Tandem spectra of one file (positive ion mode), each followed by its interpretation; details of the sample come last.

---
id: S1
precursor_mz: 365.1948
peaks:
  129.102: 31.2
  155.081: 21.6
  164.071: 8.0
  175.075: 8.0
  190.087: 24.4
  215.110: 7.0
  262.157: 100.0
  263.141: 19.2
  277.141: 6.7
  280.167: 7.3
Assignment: No annotation. Retention time: 227 s.

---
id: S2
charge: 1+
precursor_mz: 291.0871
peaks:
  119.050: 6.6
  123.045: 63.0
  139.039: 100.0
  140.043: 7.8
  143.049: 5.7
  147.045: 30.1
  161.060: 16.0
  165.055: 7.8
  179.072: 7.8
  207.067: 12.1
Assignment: Level 2: epicatechin | C15H14O6 | [M+H]+ | Oc1cc(O)c2c(c1)OC(c1ccc(O)c(O)c1)C(O)C2 The isomer 3`,4,4`,5,7-Pentahydroxyflavan (Oc1cc(O)c2c(c1)OC(c1ccc(O)c(O)c1)CC2O) fits about as well. Retention time: 99 s.
Peaks: m/z 119.050 C8H7O+ (loss of C7H8O5); m/z 123.045 C7H7O2+ (loss of C8H8O4); m/z 139.039 C7H7O3+ (loss of C8H8O3); m/z 143.049 C10H7O+ (loss of C5H8O5); m/z 147.045 C9H7O2+ (loss of C6H8O4); m/z 161.060 C10H9O2+ (loss of C5H6O4); m/z 165.055 C9H9O3+ (loss of C6H6O3); m/z 179.072 C10H11O3+ (loss of C5H4O3); m/z 207.067 C11H11O4+ (loss of C4H4O2)

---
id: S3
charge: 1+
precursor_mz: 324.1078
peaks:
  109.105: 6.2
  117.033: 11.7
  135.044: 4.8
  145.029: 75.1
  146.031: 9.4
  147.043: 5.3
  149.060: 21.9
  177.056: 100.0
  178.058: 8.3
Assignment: Composition C15H18NO7+; not identified further. Retention time: 169 s.
Peaks: m/z 145.029 C9H5O2+ (loss of C6H13NO5); m/z 149.060 C9H9O2+ (loss of C6H9NO5); m/z 177.056 C10H9O3+ (loss of C5H9NO4)

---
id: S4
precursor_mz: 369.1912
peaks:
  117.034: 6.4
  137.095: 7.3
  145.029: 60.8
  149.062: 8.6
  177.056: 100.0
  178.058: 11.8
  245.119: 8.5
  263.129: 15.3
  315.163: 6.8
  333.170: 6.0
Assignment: Unknown. Retention time: 203 s.

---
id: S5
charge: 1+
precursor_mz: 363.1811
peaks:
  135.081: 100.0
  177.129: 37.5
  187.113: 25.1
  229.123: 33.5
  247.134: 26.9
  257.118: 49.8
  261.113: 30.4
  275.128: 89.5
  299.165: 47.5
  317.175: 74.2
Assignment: C20H27O6+; most likely C20H26O6 as [M+H]+. No structure assigned. Retention time: 233 s.
Peaks: m/z 135.081 C9H11O+; m/z 177.129 C12H17O+ (loss of C8H10O5); m/z 187.113 C13H15O+ (loss of C7H12O5); m/z 229.123 C15H17O2+ (loss of C5H10O4); m/z 247.134 C15H19O3+ (loss of C5H8O3); m/z 257.118 C16H17O3+ (loss of C4H10O3); m/z 261.113 C15H17O4+ (loss of C5H10O2); m/z 275.128 C16H19O4+ (loss of C4H8O2); m/z 299.165 C19H23O3+ (loss of CH2O2 + H2O); m/z 317.175 C19H25O4+ (loss of CH2O2)

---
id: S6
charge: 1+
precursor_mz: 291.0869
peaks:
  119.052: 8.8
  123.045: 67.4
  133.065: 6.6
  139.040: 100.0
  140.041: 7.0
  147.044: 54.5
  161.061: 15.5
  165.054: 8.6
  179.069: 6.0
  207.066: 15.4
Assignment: Putatively epicatechin (C15H14O6, [M+H]+): Oc1cc(O)c2c(c1)OC(c1ccc(O)c(O)c1)C(O)C2 Could also be 3`,4,4`,5,7-Pentahydroxyflavan (Oc1cc(O)c2c(c1)OC(c1ccc(O)c(O)c1)CC2O). Retention time: 178 s.
Peaks: m/z 123.045 C7H7O2+ (loss of C8H8O4); m/z 133.065 C9H9O+ (loss of C6H6O5); m/z 139.040 C7H7O3+ (loss of C8H8O3); m/z 147.044 C9H7O2+ (loss of C6H8O4); m/z 161.061 C10H9O2+ (loss of C5H6O4); m/z 207.066 C11H11O4+ (loss of C4H4O2)

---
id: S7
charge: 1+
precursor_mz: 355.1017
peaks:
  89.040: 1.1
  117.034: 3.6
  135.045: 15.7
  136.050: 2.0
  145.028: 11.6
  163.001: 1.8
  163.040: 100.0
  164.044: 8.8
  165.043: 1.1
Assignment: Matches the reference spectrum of Chlorogenic Acid. Formula C16H18O9, ion [M+H]+, structure O=C(C=Cc1ccc(O)c(O)c1)OC1CC(O)(C(=O)O)CC(O)C1O. The spectrum does not separate it from Cryptochlorogenic acid (O=C(C=Cc1ccc(O)c(O)c1)OC1C(O)CC(O)(C(=O)O)CC1O). Retention time: 38 s.
Peaks: m/z 117.034 C8H5O+; m/z 135.045 C8H7O2+; m/z 145.028 C9H5O2+; m/z 163.040 C9H7O3+ (loss of C7H12O6)

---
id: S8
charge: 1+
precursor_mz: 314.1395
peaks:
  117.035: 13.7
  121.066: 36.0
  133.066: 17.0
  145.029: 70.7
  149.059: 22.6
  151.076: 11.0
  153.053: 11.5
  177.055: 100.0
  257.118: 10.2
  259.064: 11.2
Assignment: Composition C18H20NO4+; not identified further. Retention time: 268 s.
Peaks: m/z 121.066 C8H9O+ (loss of C10H11NO3); m/z 133.066 C9H9O+ (loss of C9H11NO3); m/z 145.029 C9H5O2+ (loss of C9H15NO2); m/z 151.076 C9H11O2+ (loss of C9H9NO2); m/z 177.055 C10H9O3+ (loss of C8H11NO); m/z 257.118 C16H17O3+ (loss of C2H3NO)

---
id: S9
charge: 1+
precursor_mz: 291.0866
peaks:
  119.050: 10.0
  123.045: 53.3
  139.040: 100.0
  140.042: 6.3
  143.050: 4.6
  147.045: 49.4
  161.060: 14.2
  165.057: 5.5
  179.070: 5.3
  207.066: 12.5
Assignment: Neutral formula C15H14O6 ([M+H]+); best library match epicatechin, SMILES Oc1cc(O)c2c(c1)OC(c1ccc(O)c(O)c1)C(O)C2. Could also be 3`,4,4`,5,7-Pentahydroxyflavan (Oc1cc(O)c2c(c1)OC(c1ccc(O)c(O)c1)CC2O). Retention time: 179 s.
Peaks: m/z 119.050 C8H7O+ (loss of C7H8O5); m/z 123.045 C7H7O2+ (loss of C8H8O4); m/z 139.040 C7H7O3+ (loss of C8H8O3); m/z 143.050 C10H7O+ (loss of C5H8O5); m/z 147.045 C9H7O2+ (loss of C6H8O4); m/z 161.060 C10H9O2+ (loss of C5H6O4); m/z 179.070 C10H11O3+ (loss of C5H4O3); m/z 207.066 C11H11O4+ (loss of C4H4O2)

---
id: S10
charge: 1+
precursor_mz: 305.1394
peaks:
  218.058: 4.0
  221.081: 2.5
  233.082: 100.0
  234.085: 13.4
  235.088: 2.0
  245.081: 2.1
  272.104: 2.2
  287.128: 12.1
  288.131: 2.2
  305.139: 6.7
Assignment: Composition C17H21O5+; not identified further. Retention time: 268 s.
Peaks: m/z 233.082 C13H13O4+ (loss of C4H8O); m/z 287.128 C17H19O4+ (loss of H2O); m/z 305.139 precursor

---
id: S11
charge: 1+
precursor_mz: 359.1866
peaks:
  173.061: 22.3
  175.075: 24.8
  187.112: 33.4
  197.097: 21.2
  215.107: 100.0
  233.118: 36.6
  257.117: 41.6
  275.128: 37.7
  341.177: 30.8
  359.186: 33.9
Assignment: Composition C21H27O5+; not identified further. Retention time: 269 s.
Peaks: m/z 173.061 C11H9O2+ (loss of C10H18O3); m/z 187.112 C13H15O+ (loss of C8H12O4); m/z 197.097 C14H13O+ (loss of C7H14O4); m/z 215.107 C14H15O2+ (loss of C7H12O3); m/z 233.118 C14H17O3+ (loss of C7H10O2); m/z 341.177 C21H25O4+ (loss of H2O); m/z 359.186 precursor

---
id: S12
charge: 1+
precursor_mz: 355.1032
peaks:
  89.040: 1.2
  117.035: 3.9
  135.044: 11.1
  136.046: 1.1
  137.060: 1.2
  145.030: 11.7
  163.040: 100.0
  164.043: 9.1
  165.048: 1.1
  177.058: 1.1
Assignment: Putatively Chlorogenic Acid (C16H18O9, [M+H]+): O=C(C=Cc1ccc(O)c(O)c1)OC1CC(O)(C(=O)O)CC(O)C1O Ambiguous: Cryptochlorogenic acid (O=C(C=Cc1ccc(O)c(O)c1)OC1C(O)CC(O)(C(=O)O)CC1O) fits too. Retention time: 130 s.
Peaks: m/z 89.040 C7H5+; m/z 135.044 C8H7O2+; m/z 145.030 C9H5O2+; m/z 163.040 C9H7O3+ (loss of C7H12O6)

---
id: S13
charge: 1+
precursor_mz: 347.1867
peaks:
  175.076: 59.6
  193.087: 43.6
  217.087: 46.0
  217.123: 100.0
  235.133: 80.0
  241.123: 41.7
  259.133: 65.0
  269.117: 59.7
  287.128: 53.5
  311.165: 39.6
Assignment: Composition C20H27O5+; not identified further. Retention time: 260 s.
Peaks: m/z 175.076 C11H11O2+ (loss of C9H16O3); m/z 193.087 C11H13O3+ (loss of C9H14O2); m/z 217.087 C13H13O3+ (loss of C7H14O2); m/z 217.123 C14H17O2+ (loss of C6H10O3); m/z 235.133 C14H19O3+ (loss of C6H8O2); m/z 241.123 C16H17O2+ (loss of C4H10O3); m/z 259.133 C16H19O3+ (loss of C4H8O2); m/z 269.117 C17H17O3+ (loss of C3H10O2); m/z 287.128 C17H19O4+ (loss of C3H8O); m/z 311.165 C20H23O3+ (loss of 2 H2O)

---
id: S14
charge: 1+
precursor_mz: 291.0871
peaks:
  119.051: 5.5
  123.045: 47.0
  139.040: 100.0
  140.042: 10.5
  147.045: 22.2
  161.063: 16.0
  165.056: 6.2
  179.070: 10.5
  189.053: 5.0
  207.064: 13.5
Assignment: epicatechin, C15H14O6, [M+H]+, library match (level 2). SMILES Oc1cc(O)c2c(c1)OC(c1ccc(O)c(O)c1)C(O)C2 The spectrum does not separate it from 3`,4,4`,5,7-Pentahydroxyflavan (Oc1cc(O)c2c(c1)OC(c1ccc(O)c(O)c1)CC2O). Retention time: 80 s.
Peaks: m/z 123.045 C7H7O2+ (loss of C8H8O4); m/z 139.040 C7H7O3+ (loss of C8H8O3); m/z 147.045 C9H7O2+ (loss of C6H8O4); m/z 165.056 C9H9O3+ (loss of C6H6O3)

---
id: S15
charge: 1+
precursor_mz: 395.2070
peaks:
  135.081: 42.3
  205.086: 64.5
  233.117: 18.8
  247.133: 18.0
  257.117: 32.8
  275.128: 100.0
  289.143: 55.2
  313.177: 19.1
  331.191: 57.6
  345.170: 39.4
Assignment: C21H31O7+; most likely C21H30O7 as [M+H]+. No structure assigned. Retention time: 242 s.
Peaks: m/z 135.081 C9H11O+; m/z 205.086 C12H13O3+ (loss of C9H18O4); m/z 233.117 C14H17O3+ (loss of C7H14O4); m/z 247.133 C15H19O3+ (loss of C6H12O4); m/z 275.128 C16H19O4+ (loss of C5H12O3); m/z 331.191 C20H27O4+ (loss of CH2O2 + H2O); m/z 345.170 C20H25O5+ (loss of CH6O2)

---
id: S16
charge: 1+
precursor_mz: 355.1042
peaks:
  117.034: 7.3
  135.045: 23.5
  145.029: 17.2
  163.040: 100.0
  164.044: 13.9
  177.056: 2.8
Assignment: Level 2: Chlorogenic Acid | C16H18O9 | [M+H]+ | O=C(C=Cc1ccc(O)c(O)c1)OC1CC(O)(C(=O)O)CC(O)C1O The spectrum does not separate it from Cryptochlorogenic acid (O=C(C=Cc1ccc(O)c(O)c1)OC1C(O)CC(O)(C(=O)O)CC1O). Retention time: 109 s.
Peaks: m/z 117.034 C8H5O+; m/z 135.045 C8H7O2+; m/z 145.029 C9H5O2+; m/z 163.040 C9H7O3+ (loss of C7H12O6)

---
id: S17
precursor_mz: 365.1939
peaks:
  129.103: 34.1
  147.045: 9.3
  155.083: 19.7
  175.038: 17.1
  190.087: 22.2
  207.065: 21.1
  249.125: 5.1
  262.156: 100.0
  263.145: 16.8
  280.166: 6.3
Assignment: Unassigned. Retention time: 225 s.

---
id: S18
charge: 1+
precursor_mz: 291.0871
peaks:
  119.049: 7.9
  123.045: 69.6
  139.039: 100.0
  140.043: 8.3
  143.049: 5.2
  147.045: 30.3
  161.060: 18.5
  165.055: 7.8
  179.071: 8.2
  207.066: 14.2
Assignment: C15H14O6, seen as [M+H]+. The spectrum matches epicatechin, Oc1cc(O)c2c(c1)OC(c1ccc(O)c(O)c1)C(O)C2 (MSI level 2). Ambiguous: 3`,4,4`,5,7-Pentahydroxyflavan (Oc1cc(O)c2c(c1)OC(c1ccc(O)c(O)c1)CC2O) fits too. Retention time: 186 s.
Peaks: m/z 119.049 C8H7O+ (loss of C7H8O5); m/z 123.045 C7H7O2+ (loss of C8H8O4); m/z 139.039 C7H7O3+ (loss of C8H8O3); m/z 143.049 C10H7O+ (loss of C5H8O5); m/z 147.045 C9H7O2+ (loss of C6H8O4); m/z 161.060 C10H9O2+ (loss of C5H6O4); m/z 165.055 C9H9O3+ (loss of C6H6O3); m/z 179.071 C10H11O3+ (loss of C5H4O3); m/z 207.066 C11H11O4+ (loss of C4H4O2)

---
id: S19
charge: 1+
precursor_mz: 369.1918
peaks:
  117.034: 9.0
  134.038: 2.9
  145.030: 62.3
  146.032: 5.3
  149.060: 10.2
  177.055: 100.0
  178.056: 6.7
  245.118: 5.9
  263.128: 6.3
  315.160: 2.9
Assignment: C19H29O7+; most likely C19H28O7 as [M+H]+. No structure assigned. Retention time: 201 s.
Peaks: m/z 117.034 C8H5O+; m/z 145.030 C9H5O2+; m/z 149.060 C9H9O2+; m/z 177.055 C10H9O3+ (loss of C9H20O4); m/z 263.128 C15H19O4+ (loss of C4H10O3)

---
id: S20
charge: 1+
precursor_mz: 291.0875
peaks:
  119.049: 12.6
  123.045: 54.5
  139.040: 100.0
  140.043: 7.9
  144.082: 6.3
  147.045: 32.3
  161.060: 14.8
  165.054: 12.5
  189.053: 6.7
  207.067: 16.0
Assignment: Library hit: epicatechin; C15H14O6; [M+H]+; c1(O)cc(O)cc2c1CC(O)C(c1ccc(O)c(O)c1)O2. The spectrum does not separate it from 3`,4,4`,5,7-Pentahydroxyflavan (Oc1cc(O)c2c(c1)OC(c1ccc(O)c(O)c1)CC2O). Retention time: 78 s.
Peaks: m/z 119.049 C8H7O+ (loss of C7H8O5); m/z 123.045 C7H7O2+ (loss of C8H8O4); m/z 139.040 C7H7O3+ (loss of C8H8O3); m/z 147.045 C9H7O2+ (loss of C6H8O4); m/z 161.060 C10H9O2+ (loss of C5H6O4)

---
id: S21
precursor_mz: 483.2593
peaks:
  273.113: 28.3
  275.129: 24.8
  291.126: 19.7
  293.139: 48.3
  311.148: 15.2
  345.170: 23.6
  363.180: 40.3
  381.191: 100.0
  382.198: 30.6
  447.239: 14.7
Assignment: No annotation. Retention time: 255 s.

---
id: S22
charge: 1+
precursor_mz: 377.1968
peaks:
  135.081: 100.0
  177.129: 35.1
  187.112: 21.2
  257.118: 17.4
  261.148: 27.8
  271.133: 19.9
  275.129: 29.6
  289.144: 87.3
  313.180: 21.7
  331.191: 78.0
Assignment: Composition C21H29O6+; not identified further. Retention time: 250 s.
Peaks: m/z 135.081 C9H11O+; m/z 177.129 C12H17O+; m/z 187.112 C13H15O+ (loss of C8H14O5); m/z 257.118 C16H17O3+ (loss of C5H12O3); m/z 261.148 C16H21O3+ (loss of C5H8O3); m/z 271.133 C17H19O3+ (loss of C4H10O3); m/z 275.129 C16H19O4+ (loss of C5H10O2); m/z 289.144 C17H21O4+ (loss of C4H8O2); m/z 313.180 C20H25O3+ (loss of CH2O2 + H2O); m/z 331.191 C20H27O4+ (loss of CH2O2)

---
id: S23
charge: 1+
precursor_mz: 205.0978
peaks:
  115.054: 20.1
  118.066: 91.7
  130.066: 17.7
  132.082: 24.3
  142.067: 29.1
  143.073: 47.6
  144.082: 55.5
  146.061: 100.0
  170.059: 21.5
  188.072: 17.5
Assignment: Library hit: Tryptophan; C11H12N2O2; [M+H]+; c1[nH]c2ccccc2c1CC(N)C(=O)O. Retention time: 47 s.
Peaks: m/z 115.054 C9H7+ (loss of C2H6N2O2); m/z 118.066 C8H8N+ (*c1c[nH]c2ccccc12); m/z 130.066 C9H8N+ indolylmethyl (quinolinium); m/z 132.082 C9H10N+ (*Cc1c[nH]c2ccccc12); m/z 143.073 C10H9N+•; m/z 144.082 C10H10N+ (loss of CH3NO2); m/z 146.061 C9H8NO+ (loss of C2H5NO); m/z 188.072 C11H10NO2+ (loss of NH3)

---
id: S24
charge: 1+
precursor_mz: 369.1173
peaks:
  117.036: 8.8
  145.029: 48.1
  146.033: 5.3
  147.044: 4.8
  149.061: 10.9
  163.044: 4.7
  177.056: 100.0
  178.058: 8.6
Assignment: 3-O-Feruloylquinic acid, COc1cc(C=CC(=O)OC2CC(O)(C(=O)O)CC(O)C2O)ccc1O or a close isomer (C17H20O9, [M+H]+). Class: Organooxygen compounds. Retention time: 120 s.
Peaks: m/z 145.029 C9H5O2+; m/z 147.044 C9H7O2+; m/z 149.061 C9H9O2+; m/z 177.056 C10H9O3+ (loss of C7H12O6)
Possible structures for C17H20O9 [M+H]+ (probability): 3-O-Feruloylquinic acid, COc1cc(C=CC(=O)OC2CC(O)(C(=O)O)CC(O)C2O)ccc1O (0.46); COc1ccc(C=CC(=O)OC2CC(O)(C(=O)O)CC(O)C2O)cc1O (0.08); 4-Feruloylquinic acid, COc1cc(C=CC(=O)OC2C(O)CC(O)(C(=O)O)CC2O)ccc1O (0.04); not listed (0.42)

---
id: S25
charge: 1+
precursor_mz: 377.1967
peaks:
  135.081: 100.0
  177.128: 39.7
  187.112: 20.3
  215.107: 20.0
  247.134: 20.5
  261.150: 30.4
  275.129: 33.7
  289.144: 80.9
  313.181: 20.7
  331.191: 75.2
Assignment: C21H29O6+; most likely C21H28O6 as [M+H]+. No structure assigned. Retention time: 251 s.
Peaks: m/z 135.081 C9H11O+; m/z 177.128 C12H17O+; m/z 187.112 C13H15O+ (loss of C8H14O5); m/z 215.107 C14H15O2+ (loss of C7H14O4); m/z 247.134 C15H19O3+ (loss of C6H10O3); m/z 261.150 C16H21O3+ (loss of C5H8O3); m/z 275.129 C16H19O4+ (loss of C5H10O2); m/z 289.144 C17H21O4+ (loss of C4H8O2); m/z 313.181 C20H25O3+ (loss of CH2O2 + H2O); m/z 331.191 C20H27O4+ (loss of CH2O2)

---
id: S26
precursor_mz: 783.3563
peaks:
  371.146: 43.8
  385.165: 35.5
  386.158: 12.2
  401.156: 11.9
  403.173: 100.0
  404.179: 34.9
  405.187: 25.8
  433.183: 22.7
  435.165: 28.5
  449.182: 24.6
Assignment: Unknown. Retention time: 234 s.

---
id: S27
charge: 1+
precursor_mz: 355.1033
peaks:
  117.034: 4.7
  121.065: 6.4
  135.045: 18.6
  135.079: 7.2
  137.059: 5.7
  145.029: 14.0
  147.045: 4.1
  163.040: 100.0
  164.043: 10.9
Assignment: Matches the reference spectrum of Chlorogenic Acid. Formula C16H18O9, ion [M+H]+, structure O=C(C=Cc1ccc(O)c(O)c1)OC1CC(O)(C(=O)O)CC(O)C1O. Ambiguous: Cryptochlorogenic acid (O=C(C=Cc1ccc(O)c(O)c1)OC1C(O)CC(O)(C(=O)O)CC1O) fits too. Retention time: 147 s.
Peaks: m/z 117.034 C8H5O+; m/z 135.045 C8H7O2+; m/z 145.029 C9H5O2+; m/z 163.040 C9H7O3+ (loss of C7H12O6)

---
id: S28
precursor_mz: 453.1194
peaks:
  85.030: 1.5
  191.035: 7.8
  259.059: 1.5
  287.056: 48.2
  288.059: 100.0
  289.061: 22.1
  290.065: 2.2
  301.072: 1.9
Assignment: No annotation. Retention time: 239 s.

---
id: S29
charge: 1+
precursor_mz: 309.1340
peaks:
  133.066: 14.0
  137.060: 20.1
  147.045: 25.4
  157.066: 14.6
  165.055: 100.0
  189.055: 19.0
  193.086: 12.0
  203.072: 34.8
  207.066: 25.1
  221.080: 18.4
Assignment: C16H21O6+; most likely C16H20O6 as [M+H]+. No structure assigned. Retention time: 214 s.
Peaks: m/z 133.066 C9H9O+ (loss of C7H12O5); m/z 137.060 C8H9O2+ (loss of C8H12O4); m/z 147.045 C9H7O2+ (loss of C7H14O4); m/z 157.066 C11H9O+ (loss of C5H12O5); m/z 165.055 C9H9O3+ (loss of C7H12O3); m/z 189.055 C11H9O3+ (loss of C5H12O3); m/z 193.086 C11H13O3+ (loss of C5H8O3); m/z 203.072 C12H11O3+ (loss of C4H10O3); m/z 207.066 C11H11O4+ (loss of C5H10O2)

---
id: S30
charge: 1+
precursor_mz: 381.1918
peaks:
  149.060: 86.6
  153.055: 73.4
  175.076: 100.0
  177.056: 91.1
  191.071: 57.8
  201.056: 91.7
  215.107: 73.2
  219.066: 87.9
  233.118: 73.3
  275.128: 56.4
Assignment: C20H29O7+; most likely C20H28O7 as [M+H]+. No structure assigned. Retention time: 254 s.
Peaks: m/z 149.060 C9H9O2+; m/z 153.055 C8H9O3+; m/z 175.076 C11H11O2+; m/z 177.056 C10H9O3+; m/z 191.071 C11H11O3+ (loss of C9H18O4); m/z 201.056 C12H9O3+ (loss of C8H20O4); m/z 215.107 C14H15O2+ (loss of C6H14O5); m/z 219.066 C12H11O4+ (loss of C8H18O3); m/z 233.118 C14H17O3+ (loss of C6H12O4); m/z 275.128 C16H19O4+ (loss of C4H10O3)
Possible structures for C20H28O7 [M+H]+ (probability): CC(C)=CCC1(O)C(=O)C(C(=O)C(C)C)=C(O)C1(O)C(=O)C=CC(C)(C)O (0.09); CC(C)=CC1C(=O)C2(O)C(O)=C(C(=O)C(C)C)C(=O)C2(O)CC1C(C)(C)O (0.04); CC(C)=CC1OC(C)(C)C2CC3(O)C(=O)C(C(=O)C(C)C)=C(O)C3(O)C12O (0.03); not listed (0.84)

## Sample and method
Source given for the study: food fermentation metagenome
Acquired on: maXis
Preparation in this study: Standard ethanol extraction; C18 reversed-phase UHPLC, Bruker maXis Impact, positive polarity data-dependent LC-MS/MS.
Dose: 10 uL injection
Food description: Styrian Golding hops pellet
Material: Grain_mixtures_zoo_foods_other_plant
Method: maXis Impact, C18 RP-UHPLC, positive mode LC-MS/MS
Extract: ethanol
Dataset: GFOP - Food - Plate4 fermented
